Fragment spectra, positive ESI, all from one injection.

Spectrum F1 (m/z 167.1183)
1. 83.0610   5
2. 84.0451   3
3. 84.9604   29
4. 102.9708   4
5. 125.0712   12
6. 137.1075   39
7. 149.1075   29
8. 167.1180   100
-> Fragments: 149.1075 C9H13N2+, 137.1075 C8H13N2+, 125.0712 C6H9N2O+, 83.0610 C4H7N2+. Ion formula C9H15N2O+; adduct and structure open. Confidence 0.99. RT = 135 s

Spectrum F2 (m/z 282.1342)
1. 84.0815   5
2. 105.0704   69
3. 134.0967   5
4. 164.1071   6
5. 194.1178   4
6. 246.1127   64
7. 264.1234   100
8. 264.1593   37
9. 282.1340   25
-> Peaks explained: 264.1234 C14H18NO4+, 246.1127 C14H16NO3+, 164.1071 C10H14NO+, 105.0704 C8H9+. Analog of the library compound (OCC(O)C(O)C(O)C(CO)NCCc1ccccc1); mass difference -4.0313, -H4. That gives C14H19NO5 ([M+H]+). The formula is firmer than the structure. RT = 139 s

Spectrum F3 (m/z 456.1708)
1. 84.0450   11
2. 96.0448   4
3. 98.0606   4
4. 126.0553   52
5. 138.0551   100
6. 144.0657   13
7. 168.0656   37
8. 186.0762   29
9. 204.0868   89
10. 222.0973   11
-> Ion formula C17H30NO13+; adduct and structure open. Class: Organooxygen compounds. Confidence 1.00. RT = 146 s

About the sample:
Sample origin: Mus musculus
Acquired on: Q Exactive
Study design: Non-targeted metabolomics of mouse fecal and plasma samples from a prebiotic (inulin) feeding study.
Preparation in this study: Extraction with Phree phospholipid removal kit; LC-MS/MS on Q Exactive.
Run details: extract: Phree phospholipid removal kit; material: feces; treatment: inulin prebiotic
Study: Plasma and Fecal Samples
